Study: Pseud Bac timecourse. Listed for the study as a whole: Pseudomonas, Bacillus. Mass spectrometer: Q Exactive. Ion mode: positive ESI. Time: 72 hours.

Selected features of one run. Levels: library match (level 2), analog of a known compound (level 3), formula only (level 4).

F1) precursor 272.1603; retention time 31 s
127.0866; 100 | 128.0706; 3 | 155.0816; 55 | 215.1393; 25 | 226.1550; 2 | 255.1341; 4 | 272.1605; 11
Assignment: The ion is C12H22N3O4+. Likely class: Polypeptides. May be an in-source fragment.
Peaks:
  127.0866 C6H11N2O+ (C6H11NO3 lost)
  155.0816 C7H11N2O2+ (C5H11NO2 lost)
  215.1393 C10H19N2O3+ (C2H3NO lost)
  255.1341 C12H19N2O4+ (NH3 lost)
  272.1605 C12H22N3O4+ precursor

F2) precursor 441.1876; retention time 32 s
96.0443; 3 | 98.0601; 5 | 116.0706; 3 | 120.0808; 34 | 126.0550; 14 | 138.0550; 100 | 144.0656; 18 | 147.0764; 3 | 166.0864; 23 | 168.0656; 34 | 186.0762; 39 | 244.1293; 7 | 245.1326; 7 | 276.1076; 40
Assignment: C20H29N2O9+; most likely C20H28N2O9 as [M+H]+. No structure assigned.
Peaks:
  98.0601 C5H8NO+
  120.0808 C8H10N+
  126.0550 C6H8NO2+
  138.0550 C7H8NO2+
  144.0656 C6H10NO3+
  166.0864 C9H12NO2+
  168.0656 C8H10NO3+
  186.0762 C8H12NO4+
  245.1326 C19H17+ (CH12N2O9 lost)
  276.1076 C11H18NO7+ (C9H11NO2 lost)

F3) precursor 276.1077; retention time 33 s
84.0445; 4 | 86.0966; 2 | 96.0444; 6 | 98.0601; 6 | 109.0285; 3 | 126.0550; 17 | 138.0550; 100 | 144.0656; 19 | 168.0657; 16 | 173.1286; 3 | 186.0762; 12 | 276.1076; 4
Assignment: The ion is C11H18NO7+. Likely class: Organooxygen compounds.
Peaks:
  84.0445 C4H6NO+ (C7H12O6 lost)
  96.0444 C5H6NO+ (C6H12O6 lost)
  98.0601 C5H8NO+ (C6H10O6 lost)
  126.0550 C6H8NO2+ (C5H10O5 lost)
  138.0550 C7H8NO2+ (C4H10O5 lost)
  144.0656 C6H10NO3+ (C5H8O4 lost)
  168.0657 C8H10NO3+ (C3H8O4 lost)
  186.0762 C8H12NO4+ (C3H6O3 lost)
  276.1076 C11H18NO7+ precursor

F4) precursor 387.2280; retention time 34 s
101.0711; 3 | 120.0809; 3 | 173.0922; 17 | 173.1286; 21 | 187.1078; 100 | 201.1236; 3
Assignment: Best ion formula, uncertain: C22H31N2O4+.
Peaks:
  173.0922 C7H13N2O3+
  173.1286 C8H17N2O2+
  187.1078 C8H15N2O3+

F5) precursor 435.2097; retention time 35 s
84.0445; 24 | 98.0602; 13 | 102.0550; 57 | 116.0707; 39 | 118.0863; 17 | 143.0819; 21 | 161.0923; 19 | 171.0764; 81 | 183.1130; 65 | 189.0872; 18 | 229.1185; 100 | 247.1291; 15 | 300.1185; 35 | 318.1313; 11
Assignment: C17H31N4O9+; most likely C17H30N4O9 as [M+H]+. No structure assigned. Likely class: Polypeptides.
Peaks:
  84.0445 C4H6NO+
  98.0602 C5H8NO+
  102.0550 C4H8NO2+
  116.0707 C5H10NO2+
  118.0863 C5H12NO2+
  143.0819 C6H11N2O2+
  161.0923 C6H13N2O3+
  171.0764 C7H11N2O3+
  183.1130 C9H15N2O2+
  189.0872 C7H13N2O4+
  229.1185 C10H17N2O4+
  247.1291 C10H19N2O5+ (C7H12N2O4 lost)
  300.1185 C12H18N3O6+ (C5H13NO3 lost)
Ranked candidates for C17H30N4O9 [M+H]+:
  CC(C)C(NC(=O)C(CCC(=O)O)NC(=O)C(NC(=O)C(N)CO)C(C)O)C(=O)O (in silico) 13%
  other 87%

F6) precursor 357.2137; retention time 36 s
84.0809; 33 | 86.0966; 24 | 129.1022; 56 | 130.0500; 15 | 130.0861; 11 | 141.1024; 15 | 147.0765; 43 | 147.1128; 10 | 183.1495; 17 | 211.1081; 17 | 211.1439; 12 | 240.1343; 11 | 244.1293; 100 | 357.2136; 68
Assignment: C16H29N4O5+; most likely C16H28N4O5 as [M+H]+. No structure assigned.
Peaks:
  84.0809 C5H10N+
  86.0966 C5H12N+
  129.1022 C6H13N2O+
  130.0500 C5H8NO3+
  130.0861 C6H12NO2+
  141.1024 C7H13N2O+
  147.0765 C5H11N2O3+
  147.1128 C6H15N2O2+
  183.1495 C10H19N2O+ (C6H10N2O4 lost)
  211.1081 C10H15N2O3+ (C6H14N2O2 lost)
  211.1439 C11H19N2O2+ (C5H10N2O3 lost)
  240.1343 C11H18N3O3+ (C5H11NO2 lost)
  244.1293 C10H18N3O4+ (C6H11NO lost)
  357.2136 C16H29N4O5+ precursor

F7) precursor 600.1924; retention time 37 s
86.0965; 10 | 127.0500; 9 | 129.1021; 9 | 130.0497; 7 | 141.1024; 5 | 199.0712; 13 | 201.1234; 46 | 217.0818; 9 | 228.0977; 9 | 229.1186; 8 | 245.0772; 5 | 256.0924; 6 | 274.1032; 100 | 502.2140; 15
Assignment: C20H35N5O14P+; most likely C20H34N5O14P as [M+H]+. No structure assigned. Likely class: Polypeptides.
Peaks:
  86.0965 C5H12N+
  127.0500 C5H7N2O2+
  129.1021 C6H13N2O+
  130.0497 C5H8NO3+
  141.1024 C7H13N2O+
  199.0712 C8H11N2O4+
  201.1234 C9H17N2O3+
  217.0818 C8H13N2O5+
  228.0977 C9H14N3O4+
  229.1186 C10H17N2O4+
  245.0772 C9H13N2O6+
  256.0924 C10H14N3O5+
  274.1032 C10H16N3O6+
  502.2140 C20H32N5O10+ (H3PO4 lost)

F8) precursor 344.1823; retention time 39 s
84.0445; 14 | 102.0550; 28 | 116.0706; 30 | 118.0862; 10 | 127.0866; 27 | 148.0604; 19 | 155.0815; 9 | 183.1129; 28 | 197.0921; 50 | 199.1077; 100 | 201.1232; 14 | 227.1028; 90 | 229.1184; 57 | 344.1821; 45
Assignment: C15H26N3O6+; most likely C15H25N3O6 as [M+H]+. No structure assigned. Likely class: Carboxylic acids and derivatives.
Peaks:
  84.0445 C4H6NO+
  102.0550 C4H8NO2+
  116.0706 C5H10NO2+
  118.0862 C5H12NO2+
  127.0866 C6H11N2O+
  148.0604 C5H10NO4+ (C10H16N2O2 lost)
  155.0815 C7H11N2O2+ (C8H15NO4 lost)
  183.1129 C9H15N2O2+ (C6H11NO4 lost)
  197.0921 C9H13N2O3+ (C6H13NO3 lost)
  199.1077 C9H15N2O3+ (C6H11NO3 lost)
  201.1232 C9H17N2O3+ (C6H9NO3 lost)
  227.1028 C10H15N2O4+ (C5H11NO2 lost)
  229.1184 C10H17N2O4+ (C5H9NO2 lost)
  344.1821 C15H26N3O6+ precursor
Ranked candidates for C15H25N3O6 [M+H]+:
  Pro-Glu-Val, CC(C)C(NC(=O)C(CCC(=O)O)NC(=O)C1CCCN1)C(=O)O 29%
  other 71%

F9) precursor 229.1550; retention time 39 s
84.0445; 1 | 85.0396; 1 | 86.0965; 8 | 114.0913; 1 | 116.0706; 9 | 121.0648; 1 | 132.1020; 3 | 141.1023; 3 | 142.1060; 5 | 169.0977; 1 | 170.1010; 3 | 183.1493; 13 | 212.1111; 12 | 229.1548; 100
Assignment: C11H21N2O3+; most likely C11H20N2O3 as [M+H]+. No structure assigned. Likely class: Carboxylic acids and derivatives.
Peaks:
  84.0445 C4H6NO+ (C7H15NO2 lost)
  85.0396 C3H5N2O+ (C8H16O2 lost)
  86.0965 C5H12N+ (C6H9NO3 lost)
  114.0913 C6H12NO+ (C5H9NO2 lost)
  116.0706 C5H10NO2+ (C6H11NO lost)
  121.0648 C8H9O+ (C3H12N2O2 lost)
  132.1020 C6H14NO2+ (C5H7NO lost)
  141.1023 C7H13N2O+ (C4H8O2 lost)
  169.0977 C8H13N2O2+ (C3H8O lost)
  183.1493 C10H19N2O+ (CH2O2 lost)
  229.1548 C11H21N2O3+ precursor

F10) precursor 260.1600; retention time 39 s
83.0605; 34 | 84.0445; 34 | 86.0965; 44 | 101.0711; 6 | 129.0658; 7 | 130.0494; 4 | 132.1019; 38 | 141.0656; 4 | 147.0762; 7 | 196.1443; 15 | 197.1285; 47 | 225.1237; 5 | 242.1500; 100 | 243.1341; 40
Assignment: C11H22N3O4+; most likely C11H21N3O4 as [M+H]+. No structure assigned. Likely class: Carboxylic acids and derivatives.
Peaks:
  83.0605 C4H7N2+ (C7H15NO4 lost)
  84.0445 C4H6NO+ (C7H16N2O3 lost)
  86.0965 C5H12N+ (C6H10N2O4 lost)
  101.0711 C4H9N2O+ (C7H13NO3 lost)
  129.0658 C5H9N2O2+ (C6H13NO2 lost)
  132.1019 C6H14NO2+ (C5H8N2O2 lost)
  141.0656 C6H9N2O2+ (C5H13NO2 lost)
  147.0762 C5H11N2O3+ (C6H11NO lost)
  196.1443 C10H18N3O+ (CH2O2 + H2O lost)
  197.1285 C10H17N2O2+ (CH5NO2 lost)
  225.1237 C11H17N2O3+ (H2O + NH3 lost)
  242.1500 C11H20N3O3+ (H2O lost)
  243.1341 C11H19N2O4+ (NH3 lost)
Ranked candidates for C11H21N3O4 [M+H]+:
  Gln-Ile, CCC(C)C(NC(=O)C(N)CCC(N)=O)C(=O)O 10%
  Gln-Leu, CC(C)CC(NC(=O)C(N)CCC(N)=O)C(=O)O 6%
  other 84%

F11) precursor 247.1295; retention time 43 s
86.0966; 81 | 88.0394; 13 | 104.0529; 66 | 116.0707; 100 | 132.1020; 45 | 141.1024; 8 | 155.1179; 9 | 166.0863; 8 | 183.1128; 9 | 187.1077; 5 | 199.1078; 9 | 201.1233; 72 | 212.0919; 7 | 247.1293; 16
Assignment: Best ion formula, uncertain: C10H19N2O5+. Another ion of the same compound would help confirm this.
Peaks:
  86.0966 C5H12N+ (C5H7NO5 lost)
  88.0394 C3H6NO2+ (C7H13NO3 lost)
  116.0707 C5H10NO2+ (C5H9NO3 lost)
  132.1020 C6H14NO2+ (C4H5NO3 lost)
  141.1024 C7H13N2O+ (C3H6O4 lost)
  155.1179 C8H15N2O+ (C2H4O4 lost)
  166.0863 C9H12NO2+ (CH7NO3 lost)
  183.1128 C9H15N2O2+ (CH2O2 + H2O lost)
  187.1077 C8H15N2O3+ (C2H4O2 lost)
  199.1078 C9H15N2O3+ (CH4O2 lost)
  201.1233 C9H17N2O3+ (CH2O2 lost)
  212.0919 C10H14NO4+ (H2O + NH3 lost)
  247.1293 C10H19N2O5+ precursor

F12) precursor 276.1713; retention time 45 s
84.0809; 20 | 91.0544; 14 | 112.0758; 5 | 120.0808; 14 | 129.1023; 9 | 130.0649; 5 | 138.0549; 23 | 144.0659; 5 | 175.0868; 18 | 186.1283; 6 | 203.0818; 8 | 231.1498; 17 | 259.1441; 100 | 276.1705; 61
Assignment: The ion is C15H22N3O2+. Likely class: Carboxylic acids and derivatives.
Peaks:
  84.0809 C5H10N+ (C10H12N2O2 lost)
  91.0544 C7H7+ (C8H15N3O2 lost)
  112.0758 C6H10NO+ (C9H12N2O lost)
  120.0808 C8H10N+ (C7H12N2O2 lost)
  129.1023 C6H13N2O+ (C9H9NO lost)
  130.0649 C9H8N+ (C6H14N2O2 lost)
  138.0549 C7H8NO2+ (C8H14N2 lost)
  175.0868 C10H11N2O+ (C5H11NO lost)
  186.1283 C13H16N+ (C2H6N2O2 lost)
  203.0818 C11H11N2O2+ (C4H11N lost)
  231.1498 C14H19N2O+ (CH3NO lost)
  259.1441 C15H19N2O2+ (NH3 lost)
  276.1705 C15H22N3O2+ precursor
Ranked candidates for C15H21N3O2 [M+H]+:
  3-(4-aminobutyl)-6-benzylpiperazine-2,5-dione, NCCCCC1NC(=O)C(Cc2ccccc2)NC1=O 41%
  other 59%

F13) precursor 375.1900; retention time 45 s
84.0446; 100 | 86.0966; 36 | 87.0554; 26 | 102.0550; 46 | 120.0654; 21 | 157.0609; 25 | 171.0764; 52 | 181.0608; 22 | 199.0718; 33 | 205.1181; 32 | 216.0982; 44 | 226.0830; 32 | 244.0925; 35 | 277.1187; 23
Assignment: C15H27N4O7+; most likely C15H26N4O7 as [M+H]+. No structure assigned.
Peaks:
  84.0446 C4H6NO+
  86.0966 C5H12N+
  87.0554 C3H7N2O+
  102.0550 C4H8NO2+
  120.0654 C4H10NO3+
  157.0609 C6H9N2O3+
  171.0764 C7H11N2O3+
  181.0608 C8H9N2O3+ (C7H18N2O4 lost)
  199.0718 C8H11N2O4+ (C7H16N2O3 lost)
  205.1181 C8H17N2O4+ (C7H10N2O3 lost)
  216.0982 C8H14N3O4+ (C7H13NO3 lost)
  226.0830 C9H12N3O4+ (C6H15NO3 lost)
  244.0925 C9H14N3O5+ (C6H13NO2 lost)
  277.1187 C14H17N2O4+ (CH10N2O3 lost)

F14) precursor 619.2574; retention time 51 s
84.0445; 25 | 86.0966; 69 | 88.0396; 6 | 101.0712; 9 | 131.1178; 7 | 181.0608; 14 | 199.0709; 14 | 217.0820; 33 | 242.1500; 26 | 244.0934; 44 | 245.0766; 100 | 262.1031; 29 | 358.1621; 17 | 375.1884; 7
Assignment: C24H39N6O13+; most likely C24H38N6O13 as [M+H]+. No structure assigned. Likely class: Carboxylic acids and derivatives.
Peaks:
  84.0445 C4H6NO+
  86.0966 C5H12N+
  88.0396 C3H6NO2+
  101.0712 C4H9N2O+
  131.1178 C6H15N2O+
  181.0608 C8H9N2O3+
  199.0709 C8H11N2O4+
  217.0820 C8H13N2O5+
  242.1500 C11H20N3O3+
  244.0934 C9H14N3O5+
  245.0766 C9H13N2O6+
  262.1031 C9H16N3O6+
  358.1621 C15H24N3O7+
  375.1884 C15H27N4O7+
Ranked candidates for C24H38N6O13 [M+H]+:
  CC(C)CC(NC(=O)C(CCC(=O)O)NC(=O)C(N)CC(=O)O)C(=O)NC(CCC(N)=O)C(=O)NC(CC(=O)O)C(=O)O (in silico) 16%
  other 84%

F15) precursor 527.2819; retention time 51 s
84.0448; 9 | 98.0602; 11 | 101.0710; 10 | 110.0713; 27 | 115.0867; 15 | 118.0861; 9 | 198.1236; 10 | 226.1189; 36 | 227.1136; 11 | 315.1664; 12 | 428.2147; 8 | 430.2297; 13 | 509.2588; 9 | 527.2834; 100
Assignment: C23H39N6O8+; most likely C23H38N6O8 as [M+H]+. No structure assigned. Likely class: Polypeptides.
Peaks:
  84.0448 C4H6NO+
  98.0602 C5H8NO+
  101.0710 C4H9N2O+
  110.0713 C5H8N3+
  115.0867 C5H11N2O+
  118.0861 C5H12NO2+
  198.1236 C9H16N3O2+
  226.1189 C10H16N3O3+
  315.1664 C13H23N4O5+
  428.2147 C18H30N5O7+ (C5H9NO lost)
  430.2297 C18H32N5O7+ (C5H7NO lost)
  527.2834 C23H39N6O8+ precursor
Ranked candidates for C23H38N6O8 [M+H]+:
  CC(C)C(NC(=O)C(CO)NC(=O)C(CCC(N)=O)NC(=O)C1CCCN1C(=O)C1CCCN1)C(=O)O (in silico) 21%
  other 79%

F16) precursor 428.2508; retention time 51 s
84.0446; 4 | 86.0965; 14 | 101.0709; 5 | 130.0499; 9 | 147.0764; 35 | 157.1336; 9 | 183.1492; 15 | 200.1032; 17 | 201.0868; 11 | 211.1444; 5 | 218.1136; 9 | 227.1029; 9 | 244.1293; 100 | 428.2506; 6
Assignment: C19H34N5O6+; most likely C19H33N5O6 as [M+H]+. No structure assigned. Likely class: Polypeptides.
Peaks:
  86.0965 C5H12N+
  101.0709 C4H9N2O+
  130.0499 C5H8NO3+
  147.0764 C5H11N2O3+
  157.1336 C8H17N2O+
  183.1492 C10H19N2O+
  200.1032 C8H14N3O3+
  201.0868 C8H13N2O4+
  211.1444 C11H19N2O2+
  218.1136 C8H16N3O4+
  227.1029 C10H15N2O4+
  244.1293 C10H18N3O4+ (C9H16N2O2 lost)
  428.2506 C19H34N5O6+ precursor
Ranked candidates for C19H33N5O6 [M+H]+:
  CCC(C)C(NC(=O)C(C)N)C(=O)N1CCCC1C(=O)NC(CCC(N)=O)C(=O)O (in silico) 10%
  CC(C)CC(NC(=O)C(C)N)C(=O)N1CCCC1C(=O)NC(CCC(N)=O)C(=O)O (in silico) 7%
  other 83%

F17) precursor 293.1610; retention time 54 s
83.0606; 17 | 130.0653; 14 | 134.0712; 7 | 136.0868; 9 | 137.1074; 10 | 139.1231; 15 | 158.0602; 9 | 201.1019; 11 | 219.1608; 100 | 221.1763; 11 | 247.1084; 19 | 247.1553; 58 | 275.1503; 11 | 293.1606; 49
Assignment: Level 4: C14H20N4O3 | [M+H]+.
Peaks:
  83.0606 C4H7N2+
  130.0653 C9H8N+ (C5H13N3O3 lost)
  134.0712 C7H8N3+ (C7H13NO3 lost)
  136.0868 C7H10N3+ (C7H11NO3 lost)
  137.1074 C8H13N2+ (C6H8N2O3 lost)
  139.1231 C8H15N2+ (C6H6N2O3 lost)
  158.0602 C10H8NO+ (C4H13N3O2 lost)
  201.1019 C12H13N2O+ (C2H8N2O2 lost)
  219.1608 C12H19N4+ (C2H2O3 lost)
  221.1763 C12H21N4+ (C2O3 lost)
  247.1084 C13H15N2O3+ (CH6N2 lost)
  247.1553 C13H19N4O+ (CH2O2 lost)
  275.1503 C14H19N4O2+ (H2O lost)
  293.1606 C14H21N4O3+ precursor

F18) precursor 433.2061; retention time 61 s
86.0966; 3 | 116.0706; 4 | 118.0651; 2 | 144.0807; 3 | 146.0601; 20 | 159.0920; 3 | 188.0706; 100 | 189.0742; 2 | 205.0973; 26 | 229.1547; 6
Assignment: C21H29N4O6+; most likely C21H28N4O6 as [M+H]+. No structure assigned.
Peaks:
  116.0706 C5H10NO2+
  146.0601 C9H8NO+
  188.0706 C11H10NO2+
  205.0973 C11H13N2O2+
  229.1547 C11H21N2O3+

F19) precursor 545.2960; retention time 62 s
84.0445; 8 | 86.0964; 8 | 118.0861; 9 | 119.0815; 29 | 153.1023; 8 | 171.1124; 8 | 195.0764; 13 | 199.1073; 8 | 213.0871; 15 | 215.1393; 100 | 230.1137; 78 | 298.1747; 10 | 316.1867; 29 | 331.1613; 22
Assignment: C23H41N6O9+; most likely C23H40N6O9 as [M+H]+. No structure assigned. Likely class: Carboxylic acids and derivatives.
Peaks:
  84.0445 C4H6NO+
  86.0964 C5H12N+
  118.0861 C5H12NO2+
  119.0815 C4H11N2O2+
  153.1023 C8H13N2O+
  171.1124 C8H15N2O2+
  195.0764 C9H11N2O3+
  199.1073 C9H15N2O3+
  213.0871 C9H13N2O4+
  215.1393 C10H19N2O3+
  230.1137 C9H16N3O4+
  316.1867 C14H26N3O5+
  331.1613 C13H23N4O6+
Ranked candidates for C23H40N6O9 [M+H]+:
  CC(C)C(NC(=O)C1CCCN1C(=O)C(NC(=O)C(CCC(N)=O)NC(=O)C(N)C(C)O)C(C)O)C(=O)O (in silico) 22%
  other 78%

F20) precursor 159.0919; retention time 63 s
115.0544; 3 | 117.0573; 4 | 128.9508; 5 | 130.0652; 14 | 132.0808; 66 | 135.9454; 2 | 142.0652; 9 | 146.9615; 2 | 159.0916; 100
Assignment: C10H11N2+; most likely C10H10N2 as [M+H]+. No structure assigned.
Peaks:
  115.0544 C9H7+ (CH4N2 lost)
  130.0652 C9H8N+ (CH3N lost)
  132.0808 C9H10N+ (HCN lost)
  142.0652 C10H8N+ (NH3 lost)
  159.0916 C10H11N2+ precursor
Ranked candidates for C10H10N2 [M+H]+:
  1,2,3,4-tetrahydropyrrolo[2,3-b]indole, c1ccc2c3c([nH]c2c1)NCC3 15%
  other 85%

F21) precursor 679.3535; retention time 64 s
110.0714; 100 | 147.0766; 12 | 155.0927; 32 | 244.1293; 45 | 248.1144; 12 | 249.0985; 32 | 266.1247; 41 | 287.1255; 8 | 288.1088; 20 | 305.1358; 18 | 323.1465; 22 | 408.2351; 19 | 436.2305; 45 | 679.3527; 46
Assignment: C29H47N10O9+; most likely C29H46N10O9 as [M+H]+. No structure assigned. Likely class: Polypeptides.
Peaks:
  110.0714 C5H8N3+
  147.0766 C5H11N2O3+
  155.0927 C6H11N4O+
  244.1293 C10H18N3O4+
  248.1144 C11H14N5O2+
  249.0985 C11H13N4O3+
  266.1247 C11H16N5O3+
  287.1255 C13H15N6O2+
  305.1358 C13H17N6O3+
  323.1465 C13H19N6O4+
  679.3527 C29H47N10O9+ precursor
Ranked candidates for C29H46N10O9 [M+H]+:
  CC(C)CC(NC(=O)CNC(=O)C(CCC(N)=O)NC(=O)C(N)Cc1cnc[nH]1)C(=O)N1CCCC1C(=O)NC(CCC(N)=O)C(=O)O 42%
  CCC(C)C(NC(=O)CNC(=O)C(CCC(N)=O)NC(=O)C(N)Cc1cnc[nH]1)C(=O)N1CCCC1C(=O)NC(CCC(N)=O)C(=O)O (in silico) 5%
  other 53%

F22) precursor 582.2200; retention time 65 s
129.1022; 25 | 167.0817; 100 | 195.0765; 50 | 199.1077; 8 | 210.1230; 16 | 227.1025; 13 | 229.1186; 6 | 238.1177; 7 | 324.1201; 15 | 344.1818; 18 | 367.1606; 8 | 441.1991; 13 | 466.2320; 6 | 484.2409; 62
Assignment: C21H37N5O12P+; most likely C21H36N5O12P as [M+H]+. No structure assigned.
Peaks:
  129.1022 C6H13N2O+
  167.0817 C8H11N2O2+
  195.0765 C9H11N2O3+
  199.1077 C9H15N2O3+
  210.1230 C10H16N3O2+
  227.1025 C10H15N2O4+
  229.1186 C10H17N2O4+
  344.1818 C15H26N3O6+
  441.1991 C19H29N4O8+ (C2H8NO4P lost)
  466.2320 C19H37N3O8P+ (C2N2O4 lost)
  484.2409 C21H34N5O8+ (H3PO4 lost)

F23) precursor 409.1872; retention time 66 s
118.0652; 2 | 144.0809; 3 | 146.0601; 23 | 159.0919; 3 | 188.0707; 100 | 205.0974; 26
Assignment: The ion is C22H25N4O4+. Likely class: Indoles and derivatives.
Peaks:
  146.0601 C9H8NO+
  188.0707 C11H10NO2+
  205.0974 C11H13N2O2+
Ranked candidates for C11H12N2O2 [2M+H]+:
  Tryptophan, NC(Cc1c[nH]c2ccccc12)C(=O)O 30%
  other 70%

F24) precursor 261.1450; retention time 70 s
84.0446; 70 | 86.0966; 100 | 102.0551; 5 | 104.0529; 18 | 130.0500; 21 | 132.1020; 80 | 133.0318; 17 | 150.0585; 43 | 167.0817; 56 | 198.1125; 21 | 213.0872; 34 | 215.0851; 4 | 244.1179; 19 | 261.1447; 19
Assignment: Formula C11H20N2O5, ion [M+H]+. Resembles gamma-Glutamylleucine (CC(C)CC(N=C(O)CCC(N)C(=O)O)C(=O)O) but not peak for peak; possibly an isomer. Compound class: Carboxylic acids and derivatives.
Peaks:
  84.0446 C4H6NO+ (C7H15NO4 lost)
  86.0966 C5H12N+ (C6H9NO5 lost)
  102.0551 C4H8NO2+ (C7H13NO3 lost)
  130.0500 C5H8NO3+ (C6H13NO2 lost)
  132.1020 C6H14NO2+ (C5H7NO3 lost)
  198.1125 C10H16NO3+ (CH5NO2 lost)
  244.1179 C11H18NO5+ (NH3 lost)
  261.1447 C11H21N2O5+ precursor

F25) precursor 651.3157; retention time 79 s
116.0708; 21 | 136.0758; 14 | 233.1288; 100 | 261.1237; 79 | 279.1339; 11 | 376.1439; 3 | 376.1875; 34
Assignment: C33H43N6O8+; most likely C33H42N6O8 as [M+H]+. No structure assigned.
Peaks:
  116.0708 C5H10NO2+
  136.0758 C8H10NO+
  233.1288 C13H17N2O2+
  261.1237 C14H17N2O3+
  279.1339 C14H19N2O4+
  376.1875 C19H26N3O5+

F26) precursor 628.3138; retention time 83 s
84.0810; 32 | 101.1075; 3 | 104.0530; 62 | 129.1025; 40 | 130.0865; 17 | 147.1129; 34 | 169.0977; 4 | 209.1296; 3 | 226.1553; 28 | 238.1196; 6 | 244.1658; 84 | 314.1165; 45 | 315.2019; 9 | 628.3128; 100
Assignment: The ion is C27H46N7O8S+. Likely class: Polypeptides.
Peaks:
  84.0810 C5H10N+
  104.0530 C4H10NS+
  129.1025 C6H13N2O+
  130.0865 C6H12NO2+
  147.1129 C6H15N2O2+
  169.0977 C8H13N2O2+
  226.1553 C11H20N3O2+
  238.1196 C11H16N3O3+
  244.1658 C11H22N3O3+
  314.1165 C13H20N3O4S+
  628.3128 C27H46N7O8S+ precursor

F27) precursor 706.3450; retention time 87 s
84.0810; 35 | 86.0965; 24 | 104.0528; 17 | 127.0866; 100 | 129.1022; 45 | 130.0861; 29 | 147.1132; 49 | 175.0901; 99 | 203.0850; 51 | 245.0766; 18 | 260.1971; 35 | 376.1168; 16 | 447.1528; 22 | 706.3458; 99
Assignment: C29H52N7O11S+; most likely C29H51N7O11S as [M+H]+. No structure assigned. Likely class: Polypeptides.
Peaks:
  84.0810 C5H10N+
  86.0965 C5H12N+
  104.0528 C4H10NS+
  127.0866 C6H11N2O+
  129.1022 C6H13N2O+
  130.0861 C6H12NO2+
  147.1132 C6H15N2O2+
  175.0901 C7H15N2OS+
  245.0766 C9H13N2O6+
  260.1971 C12H26N3O3+
  706.3458 C29H52N7O11S+ precursor

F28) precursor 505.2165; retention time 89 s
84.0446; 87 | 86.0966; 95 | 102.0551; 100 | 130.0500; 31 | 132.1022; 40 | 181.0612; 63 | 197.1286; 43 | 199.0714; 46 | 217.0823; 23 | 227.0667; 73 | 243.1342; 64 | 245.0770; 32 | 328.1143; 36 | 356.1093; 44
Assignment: C20H33N4O11+; most likely C20H32N4O11 as [M+H]+. No structure assigned. Likely class: Polypeptides.
Peaks:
  84.0446 C4H6NO+
  86.0966 C5H12N+
  102.0551 C4H8NO2+
  130.0500 C5H8NO3+
  132.1022 C6H14NO2+
  181.0612 C8H9N2O3+
  197.1286 C10H17N2O2+
  199.0714 C8H11N2O4+
  217.0823 C8H13N2O5+
  227.0667 C9H11N2O5+
  243.1342 C11H19N2O4+
  245.0770 C9H13N2O6+
  328.1143 C13H18N3O7+ (C7H15NO4 lost)
  356.1093 C14H18N3O8+ (C6H15NO3 lost)

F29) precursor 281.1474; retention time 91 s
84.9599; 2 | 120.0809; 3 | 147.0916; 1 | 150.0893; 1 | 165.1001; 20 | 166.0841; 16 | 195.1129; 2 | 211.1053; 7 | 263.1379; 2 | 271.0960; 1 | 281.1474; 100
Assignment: C12H22N2NaO4+; most likely C12H22N2O4 as [M+Na]+. No structure assigned. Likely class: Carboxylic acids and derivatives.
Peaks:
  120.0809 C8H10N+ (C4H12NNaO4 lost)
  165.1001 C7H14N2NaO+ (C5H8O3 lost)
  166.0841 C7H13NNaO2+ (C5H9NO2 lost)
  195.1129 C10H15N2O2+ (C2H7NaO2 lost)
  211.1053 C8H16N2NaO3+ (C4H6O lost)
  281.1474 C12H22N2NaO4+ precursor
Ranked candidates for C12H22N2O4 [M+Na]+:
  CCCC(=O)NC(CCCCNC(C)=O)C(=O)O (in silico) 21%
  other 79%

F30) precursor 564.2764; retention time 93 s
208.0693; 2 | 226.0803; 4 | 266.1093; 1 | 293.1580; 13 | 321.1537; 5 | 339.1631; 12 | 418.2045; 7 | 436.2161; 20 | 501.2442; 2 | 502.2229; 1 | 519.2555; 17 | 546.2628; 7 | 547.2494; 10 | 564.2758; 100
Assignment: C23H39N7NaO8+; most likely C23H39N7O8 as [M+Na]+. No structure assigned. Likely class: Polypeptides.
Peaks:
  208.0693 C7H11N3NaO3+
  226.0803 C7H13N3NaO4+
  266.1093 C7H16N5O6+
  418.2045 C15H28N7O7+ (C8H11NaO lost)
  501.2442 C22H34N6NaO6+ (CH5NO2 lost)
  519.2555 C22H36N6NaO7+ (CH3NO lost)
  547.2494 C23H36N6NaO8+ (NH3 lost)
  564.2758 C23H39N7NaO8+ precursor

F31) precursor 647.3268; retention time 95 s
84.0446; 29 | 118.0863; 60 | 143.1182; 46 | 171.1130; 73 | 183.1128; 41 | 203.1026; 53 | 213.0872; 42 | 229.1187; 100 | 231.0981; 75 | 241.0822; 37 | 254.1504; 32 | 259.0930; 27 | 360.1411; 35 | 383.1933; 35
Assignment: C27H47N6O12+; most likely C27H46N6O12 as [M+H]+. No structure assigned. Likely class: Carboxylic acids and derivatives.
Peaks:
  84.0446 C4H6NO+
  118.0863 C5H12NO2+
  143.1182 C7H15N2O+
  171.1130 C8H15N2O2+
  183.1128 C9H15N2O2+
  203.1026 C8H15N2O4+
  213.0872 C9H13N2O4+
  229.1187 C10H17N2O4+
  241.0822 C10H13N2O5+
  254.1504 C12H20N3O3+
  360.1411 C14H22N3O8+
  383.1933 C17H27N4O6+

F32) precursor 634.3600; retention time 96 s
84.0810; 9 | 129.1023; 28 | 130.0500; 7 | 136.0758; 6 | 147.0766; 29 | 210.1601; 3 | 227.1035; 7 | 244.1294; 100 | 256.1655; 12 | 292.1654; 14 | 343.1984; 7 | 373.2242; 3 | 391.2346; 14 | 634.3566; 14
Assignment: C30H48N7O8+; most likely C30H47N7O8 as [M+H]+. No structure assigned. Likely class: Carboxylic acids and derivatives.
Peaks:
  84.0810 C5H10N+
  129.1023 C6H13N2O+
  130.0500 C5H8NO3+
  136.0758 C8H10NO+
  147.0766 C5H11N2O3+
  244.1294 C10H18N3O4+
  256.1655 C12H22N3O3+
  292.1654 C15H22N3O3+
  343.1984 C15H27N4O5+
  391.2346 C20H31N4O4+
  634.3566 C30H48N7O8+ precursor
Ranked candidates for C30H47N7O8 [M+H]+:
  CC(C)C(NC(=O)C(CCCCN)NC(=O)C(N)Cc1ccc(O)cc1)C(=O)N1CCCC1C(=O)NC(CCC(N)=O)C(=O)O (in silico) 21%
  CC(C)C(NC(=O)C(Cc1ccc(O)cc1)NC(=O)C(N)CCCCN)C(=O)N1CCCC1C(=O)NC(CCC(N)=O)C(=O)O (in silico) 4%
  other 75%

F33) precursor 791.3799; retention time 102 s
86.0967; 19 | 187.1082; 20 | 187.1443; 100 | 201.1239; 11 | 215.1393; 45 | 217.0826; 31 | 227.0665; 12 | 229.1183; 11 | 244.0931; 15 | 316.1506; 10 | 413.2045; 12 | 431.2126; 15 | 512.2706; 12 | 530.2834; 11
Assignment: C32H55N8O15+; most likely C32H54N8O15 as [M+H]+. No structure assigned. Likely class: Carboxylic acids and derivatives.
Peaks:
  86.0967 C5H12N+
  187.1082 C8H15N2O3+
  187.1443 C9H19N2O2+
  201.1239 C9H17N2O3+
  215.1393 C10H19N2O3+
  227.0665 C9H11N2O5+
  229.1183 C10H17N2O4+
  244.0931 C9H14N3O5+
  316.1506 C13H22N3O6+
  530.2834 C23H40N5O9+
